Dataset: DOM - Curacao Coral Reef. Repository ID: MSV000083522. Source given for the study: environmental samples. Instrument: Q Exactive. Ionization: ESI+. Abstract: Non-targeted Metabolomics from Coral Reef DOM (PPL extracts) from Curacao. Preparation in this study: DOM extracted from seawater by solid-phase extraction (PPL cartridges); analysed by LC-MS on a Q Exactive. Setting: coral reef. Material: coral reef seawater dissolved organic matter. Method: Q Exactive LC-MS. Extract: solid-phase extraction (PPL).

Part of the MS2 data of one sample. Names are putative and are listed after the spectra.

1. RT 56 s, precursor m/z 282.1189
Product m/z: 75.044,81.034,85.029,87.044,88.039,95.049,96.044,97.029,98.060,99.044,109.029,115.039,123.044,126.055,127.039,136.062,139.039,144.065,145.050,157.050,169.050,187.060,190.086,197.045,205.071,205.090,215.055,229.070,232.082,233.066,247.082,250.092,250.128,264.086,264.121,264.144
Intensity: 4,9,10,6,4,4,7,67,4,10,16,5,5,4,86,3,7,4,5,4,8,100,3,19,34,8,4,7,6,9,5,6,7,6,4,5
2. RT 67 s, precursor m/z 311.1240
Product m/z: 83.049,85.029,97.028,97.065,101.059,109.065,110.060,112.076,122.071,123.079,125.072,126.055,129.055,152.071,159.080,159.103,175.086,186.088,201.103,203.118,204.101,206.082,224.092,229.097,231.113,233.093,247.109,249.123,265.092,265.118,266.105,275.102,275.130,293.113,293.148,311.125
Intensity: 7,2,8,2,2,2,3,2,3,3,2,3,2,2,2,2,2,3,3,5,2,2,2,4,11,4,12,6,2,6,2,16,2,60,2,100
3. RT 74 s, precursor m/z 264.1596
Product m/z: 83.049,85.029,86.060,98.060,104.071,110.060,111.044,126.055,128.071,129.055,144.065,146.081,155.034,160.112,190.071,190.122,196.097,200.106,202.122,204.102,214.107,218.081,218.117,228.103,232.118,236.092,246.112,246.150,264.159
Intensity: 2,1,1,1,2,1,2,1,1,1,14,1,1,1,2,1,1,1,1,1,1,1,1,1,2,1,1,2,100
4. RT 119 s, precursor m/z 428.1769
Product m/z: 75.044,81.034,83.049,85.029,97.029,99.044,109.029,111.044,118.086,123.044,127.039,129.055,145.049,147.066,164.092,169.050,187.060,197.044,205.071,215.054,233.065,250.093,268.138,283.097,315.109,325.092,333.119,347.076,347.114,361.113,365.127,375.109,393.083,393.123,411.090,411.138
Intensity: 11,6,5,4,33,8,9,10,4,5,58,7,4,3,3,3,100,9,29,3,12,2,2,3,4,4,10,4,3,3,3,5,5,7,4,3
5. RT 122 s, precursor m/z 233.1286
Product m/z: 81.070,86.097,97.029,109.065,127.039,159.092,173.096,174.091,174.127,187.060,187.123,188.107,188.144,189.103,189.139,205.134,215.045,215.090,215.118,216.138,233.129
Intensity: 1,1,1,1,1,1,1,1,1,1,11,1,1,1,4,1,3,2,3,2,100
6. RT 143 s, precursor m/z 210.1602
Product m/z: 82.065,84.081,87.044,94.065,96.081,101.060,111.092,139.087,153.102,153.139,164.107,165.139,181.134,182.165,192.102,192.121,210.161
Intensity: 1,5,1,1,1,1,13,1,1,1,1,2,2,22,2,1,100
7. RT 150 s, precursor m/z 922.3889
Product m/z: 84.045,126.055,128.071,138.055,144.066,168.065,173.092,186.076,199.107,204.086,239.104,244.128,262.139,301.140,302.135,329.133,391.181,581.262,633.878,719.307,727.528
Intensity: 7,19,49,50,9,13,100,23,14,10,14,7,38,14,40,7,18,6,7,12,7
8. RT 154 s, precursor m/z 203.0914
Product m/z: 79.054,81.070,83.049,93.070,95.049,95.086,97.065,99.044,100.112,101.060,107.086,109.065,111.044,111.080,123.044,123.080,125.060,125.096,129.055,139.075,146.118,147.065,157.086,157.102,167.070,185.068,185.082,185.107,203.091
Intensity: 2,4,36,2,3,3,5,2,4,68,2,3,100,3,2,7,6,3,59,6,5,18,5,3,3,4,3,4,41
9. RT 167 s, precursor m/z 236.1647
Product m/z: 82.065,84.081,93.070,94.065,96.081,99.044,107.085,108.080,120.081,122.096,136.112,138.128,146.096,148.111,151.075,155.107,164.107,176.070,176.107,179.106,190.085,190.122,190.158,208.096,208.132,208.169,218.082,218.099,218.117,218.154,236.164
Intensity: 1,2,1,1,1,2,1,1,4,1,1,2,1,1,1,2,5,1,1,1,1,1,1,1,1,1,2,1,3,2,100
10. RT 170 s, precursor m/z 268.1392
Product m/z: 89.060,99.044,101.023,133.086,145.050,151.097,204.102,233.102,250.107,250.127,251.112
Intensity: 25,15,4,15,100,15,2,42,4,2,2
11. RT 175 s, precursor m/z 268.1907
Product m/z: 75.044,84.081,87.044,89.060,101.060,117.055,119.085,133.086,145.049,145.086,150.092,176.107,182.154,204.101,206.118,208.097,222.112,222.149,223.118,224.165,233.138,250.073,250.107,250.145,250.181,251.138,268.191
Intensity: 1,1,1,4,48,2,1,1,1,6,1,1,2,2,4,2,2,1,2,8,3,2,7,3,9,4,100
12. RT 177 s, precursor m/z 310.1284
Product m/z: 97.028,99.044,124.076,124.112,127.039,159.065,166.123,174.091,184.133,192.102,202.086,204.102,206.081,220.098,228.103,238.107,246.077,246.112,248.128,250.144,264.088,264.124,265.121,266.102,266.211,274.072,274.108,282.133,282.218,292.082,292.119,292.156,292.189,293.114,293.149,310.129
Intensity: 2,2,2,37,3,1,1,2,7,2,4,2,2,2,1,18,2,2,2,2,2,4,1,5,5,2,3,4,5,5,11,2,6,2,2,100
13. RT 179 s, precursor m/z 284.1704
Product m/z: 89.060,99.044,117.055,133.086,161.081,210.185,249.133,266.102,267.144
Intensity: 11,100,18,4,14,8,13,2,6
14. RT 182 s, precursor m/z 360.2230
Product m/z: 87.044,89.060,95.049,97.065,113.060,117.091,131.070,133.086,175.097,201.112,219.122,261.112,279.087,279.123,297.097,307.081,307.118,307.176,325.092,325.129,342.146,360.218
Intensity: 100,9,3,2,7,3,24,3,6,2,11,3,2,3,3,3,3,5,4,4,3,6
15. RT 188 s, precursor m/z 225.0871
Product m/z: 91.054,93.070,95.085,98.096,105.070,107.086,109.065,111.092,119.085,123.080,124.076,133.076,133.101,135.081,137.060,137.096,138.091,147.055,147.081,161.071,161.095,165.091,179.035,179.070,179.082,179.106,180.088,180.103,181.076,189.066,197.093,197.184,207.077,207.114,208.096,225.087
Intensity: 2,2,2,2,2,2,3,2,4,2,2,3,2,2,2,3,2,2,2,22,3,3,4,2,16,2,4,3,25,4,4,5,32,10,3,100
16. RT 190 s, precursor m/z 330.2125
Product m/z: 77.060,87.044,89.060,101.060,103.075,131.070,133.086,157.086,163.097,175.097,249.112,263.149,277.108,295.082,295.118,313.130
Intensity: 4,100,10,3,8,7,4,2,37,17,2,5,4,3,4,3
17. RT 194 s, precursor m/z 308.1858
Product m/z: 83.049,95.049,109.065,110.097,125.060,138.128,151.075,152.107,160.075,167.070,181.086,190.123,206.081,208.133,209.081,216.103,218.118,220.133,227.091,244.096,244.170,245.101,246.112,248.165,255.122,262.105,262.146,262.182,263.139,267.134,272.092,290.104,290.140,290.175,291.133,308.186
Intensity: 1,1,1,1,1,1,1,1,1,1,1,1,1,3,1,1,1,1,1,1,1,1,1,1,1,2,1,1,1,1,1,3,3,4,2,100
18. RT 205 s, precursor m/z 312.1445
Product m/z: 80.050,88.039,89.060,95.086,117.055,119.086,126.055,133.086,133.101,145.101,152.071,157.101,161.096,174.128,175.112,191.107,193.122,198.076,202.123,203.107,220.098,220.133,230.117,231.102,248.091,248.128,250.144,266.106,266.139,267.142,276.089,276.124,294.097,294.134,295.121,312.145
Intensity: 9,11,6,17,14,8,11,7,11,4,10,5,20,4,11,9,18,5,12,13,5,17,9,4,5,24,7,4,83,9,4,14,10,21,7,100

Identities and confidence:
1 (282.1189): Likely formula C10H16O8 ([M+NH4]+, ion C10H20NO8+).
Peak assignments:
- 81.034: C5H5O+
- 85.029: C4H5O2+
- 87.044: C4H7O2+
- 95.049: C6H7O+
- 97.029: C5H5O2+
- 99.044: C5H7O2+
- 109.029: C6H5O2+
- 115.039: C5H7O3+
- 123.044: C7H7O2+
- 127.039: C6H7O3+
- 139.039: C7H7O3+
- 145.050: C6H9O4+
- 157.050: C7H9O4+
- 169.050: C8H9O4+
- 187.060: C8H11O5+ (C2H9NO3 lost)
- 197.045: C9H9O5+ (CH11NO3 lost)
- 205.071: C8H13O6+ (C2H7NO2 lost)
- 215.055: C9H11O6+ (CH9NO2 lost)
- 229.070: C10H13O6+ (2 H2O + NH3 lost)
- 232.082: C9H14NO6+ (CH6O2 lost)
- 233.066: C9H13O7+ (CH7NO lost)
- 247.082: C10H15O7+ (H2O + NH3 lost)
- 250.092: C9H16NO7+ (CH4O lost)
2 (311.1240): Likely formula C14H18N2O6 ([M+H]+, ion C14H19N2O6+).
Peak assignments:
- 83.049: C5H7O+
- 97.028: C5H5O2+
- 110.060: C6H8NO+
- 126.055: C6H8NO2+
- 201.103: C12H13N2O+
- 203.118: C12H15N2O+
- 229.097: C13H13N2O2+ (CH6O4 lost)
- 231.113: C13H15N2O2+ (CH4O4 lost)
- 233.093: C12H13N2O3+ (C2H6O3 lost)
- 247.109: C13H15N2O3+ (CH2O2 + H2O lost)
- 249.123: C13H17N2O3+ (CH2O3 lost)
- 265.118: C13H17N2O4+ (CH2O2 lost)
- 275.102: C14H15N2O4+ (2 H2O lost)
- 293.113: C14H17N2O5+ (H2O lost)
- 311.125: C14H19N2O6+ (precursor)
Chance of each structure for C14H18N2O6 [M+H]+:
- O=C(O)CCCNC1=CC(=O)C(NCCCC(=O)O)=CC1=O 14%
- O=C(O)CCCCNC=CC1=CC(C(=O)O)=NC(C(=O)O)C1 (in silico) 6%
- not listed 80%
3 (264.1596): Ion formula C15H22NO3+; adduct and structure open.
Peak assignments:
- 83.049: C5H7O+
- 85.029: C4H5O2+
- 98.060: C5H8NO+
- 104.071: C4H10NO2+
- 110.060: C6H8NO+
- 111.044: C6H7O2+
- 126.055: C6H8NO2+
- 128.071: C6H10NO2+
- 129.055: C6H9O3+
- 144.065: C6H10NO3+
- 160.112: C11H14N+
- 190.122: C12H16NO+ (C3H6O2 lost)
- 196.097: C10H14NO3+ (C5H8 lost)
- 202.122: C13H16NO+ (C2H6O2 lost)
- 204.102: C12H14NO2+ (C3H8O lost)
- 218.117: C13H16NO2+ (C2H6O lost)
- 264.159: C15H22NO3+ (precursor)
4 (428.1769): Likely formula C16H26O12 ([M+NH4]+, ion C16H30NO12+).
Peak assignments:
- 75.044: C3H7O2+
- 81.034: C5H5O+
- 83.049: C5H7O+
- 85.029: C4H5O2+
- 97.029: C5H5O2+
- 99.044: C5H7O2+
- 109.029: C6H5O2+
- 111.044: C6H7O2+
- 123.044: C7H7O2+
- 127.039: C6H7O3+
- 129.055: C6H9O3+
- 145.049: C6H9O4+
- 187.060: C8H11O5+
- 197.044: C9H9O5+
- 205.071: C8H13O6+
- 233.065: C9H13O7+
- 325.092: C15H17O8+
- 333.119: C14H21O9+ (C2H9NO3 lost)
5 (233.1286): Ion formula C13H17N2O2+; adduct and structure open.
Peak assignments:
- 81.070: C6H9+
- 86.097: C5H12N+
- 97.029: C5H5O2+
- 109.065: C7H9O+
- 159.092: C10H11N2+ (C3H6O2 lost)
- 173.096: C12H13O+ (CH4N2O lost)
- 174.091: C11H12NO+ (C2H5NO lost)
- 174.127: C12H16N+ (CHNO2 lost)
- 187.123: C12H15N2+ (CH2O2 lost)
- 188.107: C12H14NO+ (CH3NO lost)
- 189.103: C11H13N2O+ (C2H4O lost)
- 189.139: C12H17N2+ (CO2 lost)
- 205.134: C12H17N2O+ (CO lost)
- 215.118: C13H15N2O+ (H2O lost)
- 233.129: C13H17N2O2+ (precursor)
6 (210.1602): Likely formula C11H19N3O ([M+H]+, ion C11H20N3O+). Class: Carboxylic acids and derivatives.
Peak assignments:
- 84.081: C5H10N+
- 96.081: C6H10N+
- 111.092: C6H11N2+ (C5H9NO lost)
- 139.087: C7H11N2O+ (C4H9N lost)
- 153.139: C9H17N2+ (C2H3NO lost)
- 165.139: C10H17N2+ (CH3NO lost)
- 181.134: C10H17N2O+ (CH3N lost)
- 182.165: C10H20N3+ (CO lost)
- 210.161: C11H20N3O+ (precursor)
7 (922.3889): [M+H]+ of C37H59N7O20. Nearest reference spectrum (NAG)(anNAM)-AemA, C(C)(NC(=O)C(CCCC(N)C(=O)O)NC(=O)CCC(NC(=O)C(C)NC(=O)C(C)OC1C(NC(C)=O)C2OCC(O2)C1OC1OC(CO)C(O)C(O)C1NC(C)=O)C(=O)O)C(=O)O; the fit is partial, so an isomer is as likely. Compound class: Organic acids and derivatives / Carboxylic acids and derivatives.
Peak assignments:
- 126.055: C6H8NO2+
- 128.071: C6H10NO2+
- 138.055: C7H8NO2+
- 144.066: C6H10NO3+
- 168.065: C8H10NO3+
- 173.092: C7H13N2O3+
- 186.076: C8H12NO4+
- 199.107: C9H15N2O3+
- 204.086: C8H14NO5+
- 239.104: C12H11N6+
- 262.139: C10H20N3O5+
- 302.135: C12H20N3O6+
- 329.133: C26H17+
8 (203.0914): Likely formula C9H14O5 ([M+H]+, ion C9H15O5+).
Peak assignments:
- 83.049: C5H7O+
- 97.065: C6H9O+
- 101.060: C5H9O2+
- 111.044: C6H7O2+ (C3H8O3 lost)
- 123.080: C8H11O+ (CH4O4 lost)
- 125.060: C7H9O2+ (C2H6O3 lost)
- 129.055: C6H9O3+ (C3H6O2 lost)
- 139.075: C8H11O2+ (CH2O2 + H2O lost)
- 147.065: C6H11O4+ (C3H4O lost)
- 157.086: C8H13O3+ (CH2O2 lost)
- 203.091: C9H15O5+ (precursor)
Chance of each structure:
- 6-(2,3-dihydroxypropoxy)-6-oxohexanoic acid, O=C(O)CCCCC(=O)OCC(O)CO as [M+H-H2O]+ 9%
- 6-(oxiran-2-ylmethoxy)-6-oxohexanoic acid, O=C(O)CCCCC(=O)OCC1CO1 as [M+H]+ 3%
- O=C1CCCCC(=O)OCC(O)CO1 as [M+H]+ (in silico) 3%
- not listed 85%
9 (236.1647): Ion formula C14H22NO2+; adduct and structure open.
Peak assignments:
- 82.065: C5H8N+
- 84.081: C5H10N+
- 93.070: C7H9+
- 94.065: C6H8N+
- 96.081: C6H10N+
- 99.044: C5H7O2+
- 107.085: C8H11+
- 108.080: C7H10N+
- 120.081: C8H10N+
- 122.096: C8H12N+
- 136.112: C9H14N+
- 138.128: C9H16N+ (C5H6O2 lost)
- 146.096: C10H12N+ (C4H10O2 lost)
- 148.111: C10H14N+ (C4H8O2 lost)
- 151.075: C9H11O2+ (C5H11N lost)
- 155.107: C9H15O2+ (C5H7N lost)
- 164.107: C10H14NO+ (C4H8O lost)
- 176.107: C11H14NO+ (C3H8O lost)
- 179.106: C11H15O2+ (C3H7N lost)
- 190.122: C12H16NO+ (C2H6O lost)
- 208.169: C13H22NO+ (CO lost)
- 218.154: C14H20NO+ (H2O lost)
- 236.164: C14H22NO2+ (precursor)
10 (268.1392): Likely formula C10H18O7 ([M+NH4]+, ion C10H22NO7+).
Peak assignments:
- 89.060: C4H9O2+
- 99.044: C5H7O2+
- 133.086: C6H13O3+
- 145.050: C6H9O4+
- 151.097: C6H15O4+
- 233.102: C10H17O6+ (H2O + NH3 lost)
Chance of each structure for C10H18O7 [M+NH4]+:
- 4-[2-[2-(2-hydroxyethoxy)ethoxy]ethoxy]-4-oxobutanoic acid, O=C(O)CCC(=O)OCCOCCOCCO (in silico) 14%
- not listed 86%
11 (268.1907): Ion formula C15H26NO3+; adduct and structure open.
Peak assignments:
- 101.060: C5H9O2+
- 117.055: C5H9O3+
- 145.086: C7H13O3+
- 182.154: C11H20NO+ (C4H6O2 lost)
- 206.118: C12H16NO2+ (C3H10O lost)
- 224.165: C13H22NO2+ (C2H4O lost)
- 250.181: C15H24NO2+ (H2O lost)
- 268.191: C15H26NO3+ (precursor)
12 (310.1284): Ion formula probably C15H20NO6+. Another ion of the same compound would help confirm this.
Peak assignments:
- 97.028: C5H5O2+
- 99.044: C5H7O2+
- 124.076: C7H10NO+
- 124.112: C8H14N+
- 127.039: C6H7O3+
- 174.091: C11H12NO+
- 192.102: C11H14NO2+
- 202.086: C12H12NO2+
- 204.102: C12H14NO2+
- 206.081: C11H12NO3+
- 220.098: C12H14NO3+ (C3H6O3 lost)
- 238.107: C12H16NO4+ (C3H4O2 lost)
- 246.112: C14H16NO3+ (CH2O2 + H2O lost)
- 248.128: C14H18NO3+ (CH2O3 lost)
- 264.124: C14H18NO4+ (CH2O2 lost)
- 266.102: C13H16NO5+ (C2H4O lost)
- 274.108: C15H16NO4+ (2 H2O lost)
- 282.133: C14H20NO5+ (CO lost)
- 292.119: C15H18NO5+ (H2O lost)
- 310.129: C15H20NO6+ (precursor)
13 (284.1704): Likely formula C11H22O7 ([M+NH4]+, ion C11H26NO7+).
Peak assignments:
- 89.060: C4H9O2+
- 99.044: C5H7O2+
- 117.055: C5H9O3+
- 133.086: C6H13O3+
- 249.133: C11H21O6+ (H2O + NH3 lost)
- 267.144: C11H23O7+ (NH3 lost)
Chance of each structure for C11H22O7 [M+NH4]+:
- O=C(O)CCOCCOCCOCCOCCO (in silico) 10%
- O=C(CCOCCOCCOCCO)OCCO (in silico) 5%
- not listed 85%
14 (360.2230): Ion formula C14H34NO9+; adduct and structure open. Another ion of the same compound would help confirm this.
Peak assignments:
- 87.044: C4H7O2+
- 89.060: C4H9O2+
- 113.060: C6H9O2+
- 131.070: C6H11O3+
- 175.097: C8H15O4+
- 307.176: C14H27O7+ (2 H2O + NH3 lost)
15 (225.0871): Likely formula C10H12N2O4 ([M+H]+, ion C10H13N2O4+).
Peak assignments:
- 91.054: C7H7+
- 93.070: C7H9+
- 95.085: C7H11+
- 105.070: C8H9+
- 107.086: C8H11+
- 109.065: C7H9O+
- 111.092: C6H11N2+
- 119.085: C9H11+
- 123.080: C8H11O+
- 124.076: C7H10NO+
- 133.076: C8H9N2+ (C2H4O4 lost)
- 135.081: C9H11O+ (CH2N2O3 lost)
- 137.060: C8H9O2+ (C2H4N2O2 lost)
- 137.096: C9H13O+ (CN2O3 lost)
- 138.091: C8H12NO+ (C2HNO3 lost)
- 147.055: C8H7N2O+ (C2H6O3 lost)
- 161.071: C9H9N2O+ (CH2O2 + H2O lost)
- 179.035: C9H7O4+ (CH6N2 lost)
- 179.082: C9H11N2O2+ (CH2O2 lost)
- 189.066: C10H9N2O2+ (2 H2O lost)
- 197.093: C9H13N2O3+ (CO lost)
- 207.077: C10H11N2O3+ (H2O lost)
- 225.087: C10H13N2O4+ (precursor)
16 (330.2125): Likely formula C13H28O8 ([M+NH4]+, ion C13H32NO8+).
Peak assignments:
- 77.060: C3H9O2+
- 87.044: C4H7O2+
- 89.060: C4H9O2+
- 103.075: C5H11O2+
- 131.070: C6H11O3+
- 163.097: C7H15O4+
- 175.097: C8H15O4+
- 263.149: C12H23O6+ (CH9NO2 lost)
17 (308.1858): Ion formula C17H26NO4+; adduct and structure open.
Peak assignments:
- 83.049: C5H7O+
- 95.049: C6H7O+
- 109.065: C7H9O+
- 110.097: C7H12N+
- 125.060: C7H9O2+
- 138.128: C9H16N+
- 151.075: C9H11O2+
- 152.107: C9H14NO+
- 160.075: C10H10NO+
- 167.070: C9H11O3+
- 181.086: C10H13O3+
- 190.123: C12H16NO+
- 206.081: C11H12NO3+
- 208.133: C12H18NO2+
- 209.081: C11H13O4+ (C6H13N lost)
- 218.118: C13H16NO2+ (C4H10O2 lost)
- 220.133: C13H18NO2+ (C4H8O2 lost)
- 244.170: C16H22NO+ (CH2O2 + H2O lost)
- 246.112: C14H16NO3+ (C3H10O lost)
- 248.165: C15H22NO2+ (C2H4O2 lost)
- 290.175: C17H24NO3+ (H2O lost)
- 308.186: C17H26NO4+ (precursor)
18 (312.1445): Likely formula C15H21NO6 ([M+H]+, ion C15H22NO6+).
Peak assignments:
- 80.050: C5H6N+
- 88.039: C3H6NO2+
- 89.060: C4H9O2+
- 95.086: C7H11+
- 117.055: C5H9O3+
- 119.086: C9H11+
- 126.055: C6H8NO2+
- 133.086: C6H13O3+
- 133.101: C10H13+
- 145.101: C11H13+
- 152.071: C8H10NO2+
- 157.101: C12H13+
- 161.096: C11H13O+
- 174.128: C12H16N+
- 175.112: C12H15O+
- 191.107: C12H15O2+
- 193.122: C12H17O2+
- 198.076: C9H12NO4+
- 202.123: C13H16NO+
- 203.107: C13H15O2+
- 220.133: C13H18NO2+ (C2H4O4 lost)
- 230.117: C14H16NO2+ (CH6O4 lost)
- 231.102: C14H15O3+ (CH7NO3 lost)
- 248.091: C13H14NO4+ (C2H8O2 lost)
- 248.128: C14H18NO3+ (CH2O2 + H2O lost)
- 250.144: C14H20NO3+ (CH2O3 lost)
- 266.139: C14H20NO4+ (CH2O2 lost)
- 276.124: C15H18NO4+ (2 H2O lost)
- 294.134: C15H20NO5+ (H2O lost)
- 312.145: C15H22NO6+ (precursor)
Chance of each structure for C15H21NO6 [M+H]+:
- Domoic acid, CC(=CC=CC(C)C(=O)O)C1CNC(C(=O)O)C1CC(=O)O 11%
- not listed 89%
